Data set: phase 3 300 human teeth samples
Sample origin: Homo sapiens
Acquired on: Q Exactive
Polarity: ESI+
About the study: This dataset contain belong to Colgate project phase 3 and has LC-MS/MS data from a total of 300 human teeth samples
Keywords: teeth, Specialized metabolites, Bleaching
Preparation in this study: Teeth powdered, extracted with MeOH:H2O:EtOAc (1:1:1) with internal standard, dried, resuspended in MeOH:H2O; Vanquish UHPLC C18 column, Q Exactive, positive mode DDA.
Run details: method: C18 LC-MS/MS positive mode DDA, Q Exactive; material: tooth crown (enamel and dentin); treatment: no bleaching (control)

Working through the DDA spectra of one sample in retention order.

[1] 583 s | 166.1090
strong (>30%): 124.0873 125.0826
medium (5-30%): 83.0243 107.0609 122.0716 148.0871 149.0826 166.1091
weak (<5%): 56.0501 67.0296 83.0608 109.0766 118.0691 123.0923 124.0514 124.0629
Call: Ion formula C7H12N5+; adduct and structure open. (p = 1.00).
Annotated peaks: 166.1091: C7H12N5+ (precursor) | 149.0826: C7H9N4+ (NH3 lost) | 125.0826: C5H9N4+ (C2H3N lost) | 124.0873: C6H10N3+ (CH2N2 lost) | 122.0716: C6H8N3+ (CH4N2 lost) | 107.0609: C6H7N2+ (CH5N3 lost) | 83.0608: C4H7N2+ (C3H5N3 lost) | 67.0296: C3H3N2+ (C4H9N3 lost)

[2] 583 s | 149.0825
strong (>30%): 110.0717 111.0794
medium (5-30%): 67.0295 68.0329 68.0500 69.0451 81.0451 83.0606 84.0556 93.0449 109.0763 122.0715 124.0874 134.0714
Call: Tentative composition C7H9N4+. (p = 0.90).
Annotated peaks: 122.0715: C6H8N3+ (HCN lost) | 110.0717: C5H8N3+ (C2HN lost) | 109.0763: C6H9N2+ (CN2 lost) | 93.0449: C5H5N2+ (C2H4N2 lost) | 84.0556: C3H6N3+ (C4H3N lost) | 83.0606: C4H7N2+ (C3H2N2 lost) | 81.0451: C4H5N2+ (C3H4N2 lost) | 69.0451: C3H5N2+ (C4H4N2 lost) | 68.0500: C4H6N+ (C3H3N3 lost) | 67.0295: C3H3N2+ (C4H6N2 lost)

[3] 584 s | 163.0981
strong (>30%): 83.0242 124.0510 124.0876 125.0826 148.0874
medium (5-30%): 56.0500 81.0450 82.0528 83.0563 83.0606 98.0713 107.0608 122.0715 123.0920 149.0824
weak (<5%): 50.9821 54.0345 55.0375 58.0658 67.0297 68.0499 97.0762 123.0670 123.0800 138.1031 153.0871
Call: Ion formula C8H11N4+; adduct and structure open. (p = 0.98).
Annotated peaks: 149.0824: C7H9N4+ (CH2 lost) | 125.0826: C5H9N4+ (C3H2 lost) | 124.0876: C6H10N3+ (C2HN lost) | 123.0920: C7H11N2+ (CN2 lost) | 122.0715: C6H8N3+ (C2H3N lost) | 107.0608: C6H7N2+ (C2H4N2 lost) | 98.0713: C4H8N3+ (C4H3N lost) | 83.0606: C4H7N2+ (C4H4N2 lost) | 81.0450: C4H5N2+ (C4H6N2 lost) | 56.0500: C3H6N+

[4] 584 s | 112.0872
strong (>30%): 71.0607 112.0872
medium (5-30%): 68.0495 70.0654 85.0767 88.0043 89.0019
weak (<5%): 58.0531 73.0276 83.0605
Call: Ion formula C5H10N3+; adduct and structure open. (p = 1.00).
Annotated peaks: 112.0872: C5H10N3+ (precursor) | 85.0767: C4H9N2+ (HCN lost) | 83.0605: C4H7N2+ (CH3N lost) | 71.0607: C3H7N2+ (C2H3N lost) | 70.0654: C4H8N+ (CH2N2 lost) | 68.0495: C4H6N+ (CH4N2 lost)

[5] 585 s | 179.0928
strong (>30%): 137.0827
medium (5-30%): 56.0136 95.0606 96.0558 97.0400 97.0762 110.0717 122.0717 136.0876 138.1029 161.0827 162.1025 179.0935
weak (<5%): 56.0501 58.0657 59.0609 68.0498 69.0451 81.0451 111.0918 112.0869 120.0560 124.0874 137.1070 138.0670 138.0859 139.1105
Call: Ion formula C8H11N4O+; adduct and structure open. (p = 0.96).
Annotated peaks: 179.0935: C8H11N4O+ (precursor) | 161.0827: C8H9N4+ (H2O lost) | 137.0827: C6H9N4+ (C2H2O lost) | 136.0876: C7H10N3+ (HNCO lost) | 122.0717: C6H8N3+ (C2H3NO lost) | 120.0560: C6H6N3+ (C2H5NO lost) | 110.0717: C5H8N3+ (C3H3NO lost) | 97.0762: C5H9N2+ (C3H2N2O lost) | 97.0400: C4H5N2O+ (C4H6N2 lost) | 96.0558: C4H6N3+ (C4H5NO lost) | 95.0606: C5H7N2+ (C3H4N2O lost) | 59.0609: C2H7N2+ | 56.0136: C2H2NO+

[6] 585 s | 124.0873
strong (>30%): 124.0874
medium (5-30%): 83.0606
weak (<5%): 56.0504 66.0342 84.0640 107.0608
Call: Ion formula C6H10N3+; adduct and structure open. (p = 1.00).
Annotated peaks: 124.0874: C6H10N3+ (precursor) | 107.0608: C6H7N2+ (NH3 lost) | 83.0606: C4H7N2+ (C2H3N lost) | 66.0342: C4H4N+ (C2H6N2 lost) | 56.0504: C3H6N+ (C3H4N2 lost)

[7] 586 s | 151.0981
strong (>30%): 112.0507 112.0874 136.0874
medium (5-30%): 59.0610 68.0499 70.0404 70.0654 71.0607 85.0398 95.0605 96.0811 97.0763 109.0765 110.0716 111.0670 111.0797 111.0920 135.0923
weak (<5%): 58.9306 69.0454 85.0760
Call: Ion formula C7H11N4+; adduct and structure open. (p = 0.98).
Annotated peaks: 112.0874: C5H10N3+ (C2HN lost) | 111.0920: C6H11N2+ (CN2 lost) | 111.0670: C4H7N4+ (C3H4 lost) | 110.0716: C5H8N3+ (C2H3N lost) | 109.0765: C6H9N2+ (CH2N2 lost) | 97.0763: C5H9N2+ (C2H2N2 lost) | 96.0811: C6H10N+ (CHN3 lost) | 95.0605: C5H7N2+ (C2H4N2 lost) | 85.0760: C4H9N2+ (C3H2N2 lost) | 71.0607: C3H7N2+ (C4H4N2 lost) | 70.0654: C4H8N+ (C3H3N3 lost) | 69.0454: C3H5N2+ (C4H6N2 lost) | 68.0499: C4H6N+ (C3H5N3 lost) | 59.0610: C2H7N2+ (C5H4N2 lost)

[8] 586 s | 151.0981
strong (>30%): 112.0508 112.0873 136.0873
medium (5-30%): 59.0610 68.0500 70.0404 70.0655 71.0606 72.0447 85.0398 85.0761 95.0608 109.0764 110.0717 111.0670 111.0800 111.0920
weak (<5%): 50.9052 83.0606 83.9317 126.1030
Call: Ion formula C7H11N4+; adduct and structure open. (p = 0.98).
Annotated peaks: 112.0873: C5H10N3+ (C2HN lost) | 111.0920: C6H11N2+ (CN2 lost) | 111.0670: C4H7N4+ (C3H4 lost) | 110.0717: C5H8N3+ (C2H3N lost) | 109.0764: C6H9N2+ (CH2N2 lost) | 95.0608: C5H7N2+ (C2H4N2 lost) | 85.0761: C4H9N2+ (C3H2N2 lost) | 83.0606: C4H7N2+ (C3H4N2 lost) | 71.0606: C3H7N2+ (C4H4N2 lost) | 70.0655: C4H8N+ (C3H3N3 lost) | 68.0500: C4H6N+ (C3H5N3 lost) | 59.0610: C2H7N2+ (C5H4N2 lost)

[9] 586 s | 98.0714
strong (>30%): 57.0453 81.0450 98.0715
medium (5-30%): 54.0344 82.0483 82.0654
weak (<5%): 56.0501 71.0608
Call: Ion formula C4H8N3+; adduct and structure open. (p = 1.00).
Annotated peaks: 98.0715: C4H8N3+ (precursor) | 81.0450: C4H5N2+ (NH3 lost) | 57.0453: C2H5N2+ (C2H3N lost) | 54.0344: C3H4N+ (CH4N2 lost)

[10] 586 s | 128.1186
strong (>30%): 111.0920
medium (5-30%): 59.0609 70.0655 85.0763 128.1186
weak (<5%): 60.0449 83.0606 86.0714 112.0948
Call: Ion formula C6H14N3+; adduct and structure open. (p = 1.00).
Ranked candidates for C6H13N3 [M+H]+: 2-(2-methyl-4,5-dihydroimidazol-1-yl)ethanamine, CC1=NCCN1CCN, p=0.10 | other, p=0.90
Annotated peaks: 128.1186: C6H14N3+ (precursor) | 111.0920: C6H11N2+ (NH3 lost) | 85.0763: C4H9N2+ (C2H5N lost) | 83.0606: C4H7N2+ (C2H7N lost) | 70.0655: C4H8N+ (C2H6N2 lost) | 59.0609: C2H7N2+ (C4H7N lost)

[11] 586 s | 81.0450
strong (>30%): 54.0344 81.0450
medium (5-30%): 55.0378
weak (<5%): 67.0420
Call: Ion formula C4H5N2+; adduct and structure open. Possibly formed in the source. (p = 1.00).
Annotated peaks: 81.0450: C4H5N2+ (precursor) | 54.0344: C3H4N+ (HCN lost)

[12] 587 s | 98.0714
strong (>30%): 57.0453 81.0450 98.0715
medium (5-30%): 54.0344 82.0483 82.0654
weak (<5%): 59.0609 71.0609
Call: Ion formula C4H8N3+; adduct and structure open. (p = 1.00).
Annotated peaks: 98.0715: C4H8N3+ (precursor) | 81.0450: C4H5N2+ (NH3 lost) | 57.0453: C2H5N2+ (C2H3N lost) | 54.0344: C3H4N+ (CH4N2 lost)
